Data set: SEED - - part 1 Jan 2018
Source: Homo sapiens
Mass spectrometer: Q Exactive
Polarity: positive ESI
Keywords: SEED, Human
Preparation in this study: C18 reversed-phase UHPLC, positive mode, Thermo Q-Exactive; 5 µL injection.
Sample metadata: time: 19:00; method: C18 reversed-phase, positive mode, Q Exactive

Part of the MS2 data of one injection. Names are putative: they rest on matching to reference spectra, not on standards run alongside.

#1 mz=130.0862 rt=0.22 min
strong (>30%): 84.0808 [C5H10N+ (loss of CH2O2)] 130.0862 [C6H12NO2+ (precursor)]
medium (5-30%): 84.0444 [C4H6NO+ (loss of C2H6O)] 87.0040 125.9608
weak (<5%): 71.9295 85.0840 97.0075 107.9504 113.9636
Best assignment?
Ion formula C6H12NO2+; adduct and structure open. May be an in-source fragment.

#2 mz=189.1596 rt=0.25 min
strong (>30%): 84.0808 [C5H10N+ (loss of C4H11NO2)] 112.0755 [C6H10NO+ (loss of C3H11NO)] 126.0912 [C7H12NO+ (loss of C2H9NO)] 129.1020 [C6H13N2O+ (loss of C3H8O)] 130.0861 [C6H12NO2+ (loss of C3H9N)]
medium (5-30%): 60.0812 [C3H10N+ (loss of C6H11NO2)] 70.0653 [C4H8N+ (loss of C5H13NO2)] 114.0912 [C6H12NO+ (loss of C3H9NO)] 171.1490 [C9H19N2O+ (loss of H2O)] 189.1596 [C9H21N2O2+ (precursor)]
What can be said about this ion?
Ion formula C9H21N2O2+; adduct and structure open.

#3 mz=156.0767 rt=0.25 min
strong (>30%): 110.0712 [C5H8N3+ (loss of CH2O2)]
medium (5-30%): 95.0603 [C5H7N2+ (loss of CH3NO2)] 111.0552 [C5H7N2O+ (loss of CH3NO)] 139.0864 156.0766 [C6H10N3O2+ (precursor)]
weak (<5%): 74.0966 83.0604 109.0760 111.0744 137.0708
What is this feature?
Ion formula C6H10N3O2+; adduct and structure open. May be an in-source fragment.

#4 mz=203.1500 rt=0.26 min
strong (>30%): 70.0654 [C4H8N+ (loss of C4H11N3O2)] 88.0869 [C3H10N3+ (loss of C5H9NO2)] 116.0705 [C5H10NO2+ (loss of C3H9N3)] 144.1018 [C7H14NO2+ (loss of CH5N3)] 158.1287 [C7H16N3O+ (loss of CH3NO)] 203.1507 [C8H19N4O2+ (precursor)]
medium (5-30%): 71.0606 [C3H7N2+ (loss of C5H12N2O2)] 84.0808 [C5H10N+ (loss of C3H9N3O2)] 100.0756 [C5H10NO+ (loss of C3H9N3O)] 129.1021 [C6H13N2O+ (loss of C2H6N2O)]
What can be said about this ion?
Likely formula C8H18N4O2 ([M+H]+, ion C8H19N4O2+).
Ranked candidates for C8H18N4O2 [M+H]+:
Symmetric dimethylarginine, CN=C(NC)NCCCC(N)C(=O)O (20%)
something else (80%)

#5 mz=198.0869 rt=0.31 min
strong (>30%): 110.0712 [C5H8N3+ histidine immonium] 152.0817 [C7H10N3O+ (loss of CH2O2)] 156.0766 [C6H10N3O2+ (loss of C2H2O)]
medium (5-30%): 95.0603 [C5H7N2+ (loss of C3H5NO3)] 180.0766 [C8H10N3O2+ (loss of H2O)] 198.0872 [C8H12N3O3+ (precursor)]
weak (<5%): 111.0745 154.1336
Identity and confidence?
C8H11N3O3, seen as [M+H]+. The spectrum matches N-Acetylhistidine, CC(=O)NC(Cc1cnc[nH]1)C(=O)O (MSI level 2).

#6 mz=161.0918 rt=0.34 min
strong (>30%): 69.0338 [C4H5O+ (loss of C2H8N2O2)] 74.0602 [C3H8NO+ (loss of C3H5NO2)] 84.0808 [C5H10N+ (loss of CH3NO3)] 85.0285 [C4H5O2+ (loss of C2H8N2O)] 90.0549 [C3H8NO2+ (loss of C3H5NO)] 98.0600 [C5H8NO+ (loss of CH5NO2)] 102.0549 [C4H8NO2+ (loss of C2H5NO)] 115.0323 120.0654 [C4H10NO3+ (loss of C2H3N)] 144.0655 [C6H10NO3+ (loss of NH3)]
What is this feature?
Ion formula C6H13N2O3+; adduct and structure open.

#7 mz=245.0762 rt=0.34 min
strong (>30%): 70.0654 [C4H8N+ (loss of C5H5NO6)] 84.0444 [C4H6NO+ (loss of C5H7NO5)] 134.0446 [C4H8NO4+ (loss of C5H5NO2)]
medium (5-30%): 88.0393 [C3H6NO2+ (loss of C6H7NO4)] 116.0341 [C4H6NO3+ (loss of C5H7NO3)] 116.0705 [C5H10NO2+ (loss of C4H3NO4)] 181.0606 [C8H9N2O3+ (loss of CH2O2 + H2O)] 227.0667 [C9H11N2O5+ (loss of H2O)] 227.1022 245.0773 [C9H13N2O6+ (precursor)]
Best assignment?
Likely formula C9H12N2O6 ([M+H]+, ion C9H13N2O6+).
Ranked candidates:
PyroGlu-Asp, O=C(O)CC(NC(=O)C1CCC(=O)N1)C(=O)O as [M+H]+ (50%)
NC(CCC(=O)O)C(=O)NC(CC(=O)O)C(=O)O as [M+H-H2O]+ (4%)
something else (46%)

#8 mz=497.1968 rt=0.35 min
strong (>30%): 126.0548 [C6H8NO2+] 138.0547 [C7H8NO2+] 168.0653 [C8H10NO3+] 186.0758 [C8H12NO4+] 276.1070 [C11H18NO7+]
medium (5-30%): 84.0444 [C4H6NO+] 98.0599 [C5H8NO+] 144.0653 [C6H10NO3+] 204.0864 [C8H14NO5+ HexNAc oxonium]
weak (<5%): 139.0583
Best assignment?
Neutral formula C19H32N2O13 ([M+H]+); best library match (NAG)(NAM)-None, SMILES CC(=O)NC1C(OC2C(CO)OC(O)C(NC(C)=O)C2OC(C)C(=O)O)OC(CO)C(O)C1O.

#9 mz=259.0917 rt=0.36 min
strong (>30%): 84.0444 [C4H6NO+ (loss of C6H9NO5)] 130.0497 [C5H8NO3+ (loss of C5H7NO3)]
medium (5-30%): 84.0808 [C5H10N+ (loss of C5H5NO6)] 86.0963 [C5H12N+ (loss of C5H3NO6)] 102.0548 [C4H8NO2+ (loss of C6H7NO4)] 148.0602 [C5H10NO4+ (loss of C5H5NO2)] 195.0763 [C9H11N2O3+ (loss of CH2O2 + H2O)] 241.0816 [C10H13N2O5+ (loss of H2O)]
weak (<5%): 147.0762 [C5H11N2O3+ (loss of C5H4O3)] 259.0916 [C10H15N2O6+ (precursor)]
Which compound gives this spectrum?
Ion formula C10H15N2O6+; adduct and structure open.

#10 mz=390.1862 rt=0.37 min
strong (>30%): 86.0964 [C5H12N+] 132.1017 [C6H14NO2+]
medium (5-30%): 84.0444 [C4H6NO+] 130.0497 [C5H8NO3+] 195.0739 241.0816 [C10H13N2O5+ (loss of C6H15NO3)] 259.0919 [C10H15N2O6+ (loss of C6H13NO2)] 292.1259 293.1287 390.1824 [C16H28N3O8+ (precursor)]
Best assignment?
Likely formula C16H27N3O8 ([M+H]+, ion C16H28N3O8+).
Ranked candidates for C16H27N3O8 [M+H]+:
Glu-Glu-Ile, CCC(C)C(NC(=O)C(CCC(=O)O)NC(=O)C(N)CCC(=O)O)C(=O)O (30%)
Glu-Glu-Leu, CC(C)CC(NC(=O)C(CCC(=O)O)NC(=O)C(N)CCC(=O)O)C(=O)O (10%)
Glu-Ile-Glu, CCC(C)C(NC(=O)C(N)CCC(=O)O)C(=O)NC(CCC(=O)O)C(=O)O (3%)
something else (57%)

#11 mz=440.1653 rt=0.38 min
strong (>30%): 136.0756 [C8H10NO+] 165.0546 [C9H9O3+] 182.0810 [C9H12NO3+]
medium (5-30%): 119.0491 [C8H7O+] 123.0439 [C7H7O2+] 147.0439 [C9H7O2+] 274.0920 [C11H16NO7+ (loss of C8H10N2O2)]
weak (<5%): 84.0444 [C4H6NO+] 86.0965 [C5H12N+] 183.0844
Annotation?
Likely formula C19H25N3O9 ([M+H]+, ion C19H26N3O9+). Class: Carboxylic acids and derivatives.
Ranked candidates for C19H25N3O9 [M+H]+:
Glu-Glu-Tyr, NC(CCC(=O)O)C(=O)NC(CCC(=O)O)C(=O)NC(Cc1ccc(O)cc1)C(=O)O (43%)
something else (57%)

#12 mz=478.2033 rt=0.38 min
strong (>30%): 110.0712 [C5H8N3+] 335.1456 [C14H19N6O4+ (loss of C6H9NO3)] 363.1410 [C15H19N6O5+ (loss of C5H9NO2)] 478.2040 [C20H28N7O7+ (precursor)]
medium (5-30%): 116.0705 [C5H10NO2+] 156.0767 [C6H10N3O2+] 167.0927 [C7H11N4O+] 381.1516 [C15H21N6O6+ (loss of C5H7NO)]
weak (<5%): 317.1353 336.1487
What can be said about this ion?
Likely formula C20H27N7O7 ([M+H]+, ion C20H28N7O7+).
Ranked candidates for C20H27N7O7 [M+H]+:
O=C(CNC(=O)C1CCC(=O)N1)NCC(=O)NC(Cc1cnc[nH]1)C(=O)N1CCCC1C(=O)O (in silico) (18%)
something else (82%)

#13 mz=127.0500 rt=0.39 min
strong (>30%): 127.0499 [C5H7N2O2+ (precursor)]
medium (5-30%): 81.0335 84.0444 [C4H6NO+ (loss of HNCO)] 109.0396 [C5H5N2O+ (loss of H2O)] 110.0235 [C5H4NO2+ (loss of NH3)]
weak (<5%): 56.0499 [C3H6N+ (loss of C2HNO2)] 82.0288 [C4H4NO+ (loss of CH3NO)] 83.0128 84.9596 86.0600
What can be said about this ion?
C5H6N2O2, [M+H]+: Thymine or an isomer (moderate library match). Cc1cnc(O)nc1O

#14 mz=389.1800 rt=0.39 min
strong (>30%): 292.1260 [C12H19N3NaO4+ (loss of C5H7NO)] 389.1793 [C17H26N4NaO5+ (precursor)]
medium (5-30%): 86.0964 [C5H12N+] 132.1018 [C6H14NO2+] 195.0739 [C7H12N2NaO3+ (loss of C10H14N2O2)]
weak (<5%): 70.0653 [C4H8N+] 84.0444 [C4H6NO+] 130.0497 [C5H8NO3+] 138.0525 [C5H9NNaO2+] 259.0919
Identity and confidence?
Likely formula C17H26N4O5 ([M+Na]+, ion C17H26N4NaO5+).
Ranked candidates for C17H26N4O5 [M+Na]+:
NCC(=O)N1CCCC1C(=O)N1CCCC1C(=O)N1CCCC1C(=O)O (53%)
something else (47%)

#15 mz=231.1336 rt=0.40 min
strong (>30%): 112.0755 [C6H10NO+ (loss of C4H9NO3)] 172.0967 [C8H14NO3+ (loss of C2H5NO)]
medium (5-30%): 70.0654 [C4H8N+ (loss of C6H11NO4)] 100.0755 [C5H10NO+ (loss of C5H9NO3)] 130.0861 [C6H12NO2+ (loss of C4H7NO2)] 154.0861 [C8H12NO2+ (loss of C2H7NO2)] 189.1231 [C8H17N2O3+ (loss of C2H2O)] 213.1232 [C10H17N2O3+ (loss of H2O)]
weak (<5%): 126.0912 [C7H12NO+ (loss of C3H7NO3)] 231.1334 [C10H19N2O4+ (precursor)]
Annotation?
Likely formula C10H18N2O4 ([M+H]+, ion C10H19N2O4+). Class: Carboxylic acids and derivatives.

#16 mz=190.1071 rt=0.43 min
strong (>30%): 84.0808 [C5H10N+ (loss of C3H6O4)] 85.0648 [C5H9O+ (loss of C3H7NO3)] 86.0964 [C5H12N+ (loss of C3H4O4)] 102.0912 [C5H12NO+ (loss of C3H4O3)] 112.0755 [C6H10NO+ (loss of C2H6O3)] 144.1018 [C7H14NO2+ (loss of CH2O2)]
medium (5-30%): 84.0444 [C4H6NO+ (loss of C4H10O3)] 126.0912 [C7H12NO+ (loss of CH2O2 + H2O)] 130.0497 [C5H8NO3+ (loss of C3H8O)] 148.0966 [C6H14NO3+ (loss of C2H2O)]
Identity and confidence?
Ion formula C8H16NO4+; adduct and structure open.

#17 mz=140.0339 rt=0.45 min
strong (>30%): 112.0392 [C5H6NO2+ (loss of CO)] 140.0341 [C6H6NO3+ (precursor)]
medium (5-30%): 121.0395
weak (<5%): 56.9652 70.0654 93.0447 95.0603 98.9840 113.0427 122.0432
What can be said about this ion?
Likely formula C6H5NO3 ([M+H]+, ion C6H6NO3+).

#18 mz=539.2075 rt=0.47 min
strong (>30%): 126.0548 [C6H8NO2+] 168.0654 [C8H10NO3+] 318.1178 [C13H20NO8+]
medium (5-30%): 84.0444 [C4H6NO+] 98.0599 [C5H8NO+] 108.0443 [C6H6NO+] 138.0548 [C7H8NO2+] 228.0865 [C10H14NO5+]
weak (<5%): 186.0759 [C8H12NO4+] 210.0760 [C10H12NO4+]
Annotation?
Likely formula C21H34N2O14 ([M+H]+, ion C21H35N2O14+).
Ranked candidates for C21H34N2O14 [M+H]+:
(DAG)(NAM)-None, CC(=O)NC1C(OC2C(CO)OC(O)C(NC(C)=O)C2OC(C)C(=O)O)OC(COC(C)=O)C(O)C1O (12%)
CC(=O)NC1C(O)OC(CO)C(OC2OC(COC(C)=O)C(O)C(OC(C)C(=O)O)C2NC(C)=O)C1O (in silico) (8%)
(NAG)(DAM)-None, CC(=O)NC1C(OC2C(COC(C)=O)OC(O)C(NC(C)=O)C2OC(C)C(=O)O)OC(CO)C(O)C1O (5%)
something else (75%)

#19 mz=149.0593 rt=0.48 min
strong (>30%): 79.0543 [C6H7+ (loss of C3H2O2)] 103.0541 [C8H7+ (loss of CH2O2)] 107.0490 [C7H7O+ (loss of C2H2O)]
medium (5-30%): 84.0444 93.0698 [C7H9+ (loss of C2O2)] 102.0548 121.0646 [C8H9O+ (loss of CO)] 130.0498 131.0489 [C9H7O+ (loss of H2O)]
weak (<5%): 149.0596 [C9H9O2+ (precursor)]
What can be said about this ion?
Likely formula C9H8O2 ([M+H]+, ion C9H9O2+).

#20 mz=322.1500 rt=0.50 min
strong (>30%): 86.0964 [C5H12N+] 258.1331 [C12H20NO5+ (loss of CH2O2 + H2O)] 276.1434 [C12H22NO6+ (loss of CH2O2)] 286.1277 [C13H20NO6+ (loss of 2 H2O)] 304.1380 [C13H22NO7+ (loss of H2O)]
medium (5-30%): 111.0439 [C6H7O2+] 120.0807 [C8H10N+] 166.0860 [C9H12NO2+ (loss of C4H12O6)] 240.1228 [C12H18NO4+ (loss of CH6O4)] 322.1488 [C13H24NO8+ (precursor)]
Annotation?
Likely formula C13H23NO8 ([M+H]+, ion C13H24NO8+).

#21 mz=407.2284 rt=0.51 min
strong (>30%): 70.0653 [C4H8N+] 98.0599 [C5H8NO+] 126.0548 [C6H8NO2+] 213.1231 [C10H17N2O3+ (loss of C10H14N2O2)] 310.1750 [C15H24N3O4+ (loss of C5H7NO)] 407.2285 [C20H31N4O5+ (precursor)]
medium (5-30%): 116.0705 [C5H10NO2+] 167.1177 [C9H15N2O+] 182.0789 195.1125 [C10H15N2O2+]
What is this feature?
Likely formula C20H30N4O5 ([M+H]+, ion C20H31N4O5+).
Ranked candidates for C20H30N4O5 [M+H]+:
O=C(O)C1CCCN1C(=O)C1CCCN1C(=O)C1CCCN1C(=O)C1CCCN1 (in silico) (22%)
O=C(OC(=O)C1CCCN1C(=O)C1CCCN1)C1CCCN1C(=O)C1CCCN1 (4%)
something else (74%)

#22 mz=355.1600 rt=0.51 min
strong (>30%): 84.0444 [C4H6NO+] 116.0705 [C5H10NO2+] 129.0657 [C5H9N2O2+]
medium (5-30%): 70.0654 [C4H8N+] 195.0762 [C9H11N2O3+ (loss of C6H12N2O3)] 212.1029 [C9H14N3O3+ (loss of C6H9NO3)] 227.1027 [C10H15N2O4+ (loss of C5H8N2O2)] 240.0977 [C10H14N3O4+ (loss of C5H9NO2)]
weak (<5%): 117.0739 120.0808
Best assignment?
Likely formula C15H22N4O6 ([M+H]+, ion C15H23N4O6+).
Ranked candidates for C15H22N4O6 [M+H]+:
NC(=O)CCC(NC(=O)C1CCC(=O)N1)C(=O)N1CCCC1C(=O)O (in silico) (22%)
something else (78%)

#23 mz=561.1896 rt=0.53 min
strong (>30%): 125.0208 [C4H6NaO3+] 340.1001 [C13H19NNaO8+] 561.1893 [C21H34N2NaO14+ (precursor)]
medium (5-30%): 70.0654 [C4H8N+] 113.0206 [C3H6NaO3+] 148.0368 [C6H7NNaO2+] 226.0686 [C8H13NNaO5+] 244.0791 [C8H15NNaO6+] 250.0683 [C10H13NNaO5+] 489.1694
What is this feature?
Likely formula C21H34N2O14 ([M+Na]+, ion C21H34N2NaO14+).
Ranked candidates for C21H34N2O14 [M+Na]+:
CC(=O)NC1C(O)OC(CO)C(OC2OC(COC(C)=O)C(O)C(OC(C)C(=O)O)C2NC(C)=O)C1O (in silico) (13%)
(NAG)(DAM)-None, CC(=O)NC1C(OC2C(COC(C)=O)OC(O)C(NC(C)=O)C2OC(C)C(=O)O)OC(CO)C(O)C1O (12%)
(DAG)(NAM)-None, CC(=O)NC1C(OC2C(CO)OC(O)C(NC(C)=O)C2OC(C)C(=O)O)OC(COC(C)=O)C(O)C1O (4%)
something else (71%)

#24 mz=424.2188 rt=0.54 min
strong (>30%): 70.0653 [C4H8N+] 213.1232 [C10H17N2O3+]
medium (5-30%): 116.0705 [C5H10NO2+] 127.0863 [C6H11N2O+] 167.0813 [C8H11N2O2+] 184.1078 [C8H14N3O2+] 195.0763 [C9H11N2O3+] 212.1027 [C9H14N3O3+] 264.1338 [C13H18N3O3+ (loss of C6H12N2O3)] 310.1754 [C15H24N3O4+ (loss of C4H6N2O2)]
Which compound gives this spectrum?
Likely formula C19H29N5O6 ([M+H]+, ion C19H30N5O6+). Class: Polypeptides.
Ranked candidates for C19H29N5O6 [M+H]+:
NC(=O)CC(N)C(=O)N1CCCC1C(=O)N1CCCC1C(=O)N1CCCC1C(=O)O (in silico) (14%)
something else (86%)

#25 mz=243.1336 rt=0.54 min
strong (>30%): 84.0444 [C4H6NO+ (loss of C7H13NO3)] 86.0964 [C5H12N+ (loss of C6H7NO4)] 132.1018 [C6H14NO2+ (loss of C5H5NO2)] 197.1283 [C10H17N2O2+ (loss of CH2O2)]
medium (5-30%): 83.0605 129.0657 [C5H9N2O2+ (loss of C6H10O2)] 142.0860 168.0655 226.1075 243.1331 [C11H19N2O4+ (precursor)]
Best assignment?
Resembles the [M+H]+ spectrum of Pyroglutamylvaline (CC(C)C(NC(=O)C1CCC(=O)N1)C(=O)O, m/z 229.1183); the precursor differs by +CH2. That gives C11H18N2O4 ([M+H]+). The scaffold is a hypothesis.

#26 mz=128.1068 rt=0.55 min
strong (>30%): 56.9652 69.0702 [C5H9+ (loss of C2H5NO)] 82.0652 [C5H8N+ (loss of C2H6O)] 84.0808 [C5H10N+ (loss of C2H4O)] 86.0965 [C5H12N+ (loss of C2H2O)] 110.0236 128.1069 [C7H14NO+ (precursor)]
medium (5-30%): 72.0445 [C3H6NO+ (loss of C4H8)] 83.0492 [C5H7O+ (loss of C2H7N)] 105.0387
Identity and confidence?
Ion formula C7H14NO+; adduct and structure open.
Ranked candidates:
1-acetylpiperidine, CC(=O)N1CCCCC1 as [M+H]+ (17%)
3-Amino-5-methylhexanoic acid, CC(C)CC(N)CC(=O)O as [M+H-H2O]+ (4%)
something else (79%)

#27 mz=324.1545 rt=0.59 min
strong (>30%): 70.0653 [C4H8N+] 116.0705 [C5H10NO2+] 181.0970 [C9H13N2O2+ (loss of C6H9NO3)] 209.0919 [C10H13N2O3+ (loss of C5H9NO2)]
medium (5-30%): 84.0444 [C4H6NO+]
weak (<5%): 117.0739 182.1011
Annotation?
Likely formula C15H21N3O5 ([M+H]+, ion C15H22N3O5+).
Ranked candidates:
O=C1CCC(C(=O)N2CCCC2C(=O)N2CCCC2C(=O)O)N1 as [M+H]+ (in silico) (23%)
Glu-Pro-Pro, NC(CCC(=O)O)C(=O)N1CCCC1C(=O)N1CCCC1C(=O)O as [M+H-H2O]+ (5%)
something else (72%)

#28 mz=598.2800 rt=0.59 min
strong (>30%): 126.0549 [C6H8NO2+] 138.0548 [C7H8NO2+] 144.0653 [C6H10NO3+] 186.0760 [C8H12NO4+] 204.0866 [C8H14NO5+] 233.1494 [C10H21N2O4+]
medium (5-30%): 74.0603 [C3H8NO+] 84.0443 [C4H6NO+] 168.0658 [C8H10NO3+] 366.1373
What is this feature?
Likely formula C24H43N3O14 ([M+H]+, ion C24H44N3O14+).
Ranked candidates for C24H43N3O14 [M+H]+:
CCC(C)C(NC(=O)C(N)C(C)OC1OC(CO)C(O)C(OC2OC(CO)C(O)C(O)C2O)C1NC(C)=O)C(=O)O (in silico) (8%)
CC(=O)NC1C(OC(C)C(N)C(=O)NC(CC(C)C)C(=O)O)OC(CO)C(O)C1OC1OC(CO)C(O)C(O)C1O (in silico) (4%)
something else (88%)

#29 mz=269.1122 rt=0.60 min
strong (>30%): 70.0653 [C4H8N+ (loss of C8H9NO5)] 116.0704 [C5H10NO2+ (loss of C7H7NO3)] 126.0549 [C6H8NO2+ (loss of C6H9NO3)]
medium (5-30%): 84.0809 [C5H10N+ (loss of C7H7NO5)] 98.0600 [C5H8NO+ (loss of C7H9NO4)] 110.0712 127.0865 [C6H11N2O+ (loss of C6H6O4)] 154.0497 [C7H8NO3+ (loss of C5H9NO2)] 156.0261 269.1106 [C12H17N2O5+ (precursor)]
Which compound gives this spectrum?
Likely formula C12H16N2O5 ([M+H]+, ion C12H17N2O5+). Class: Carboxylic acids and derivatives.

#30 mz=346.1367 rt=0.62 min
strong (>30%): 249.0842 [C10H14N2NaO4+ (loss of C5H7NO)] 346.1373 [C15H21N3NaO5+ (precursor)]
medium (5-30%): 70.0653 [C4H8N+] 86.0967 [C5H12N+] 116.0705 [C5H10NO2+] 138.0529 [C5H9NNaO2+] 231.0740 [C10H12N2NaO3+ (loss of C5H9NO2)]
weak (<5%): 60.0448 [C2H6NO+] 72.0810 [C4H10N+] 105.0659 [C3H9N2O2+]
Which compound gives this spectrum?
Ion formula C15H21N3NaO5+; adduct and structure open.
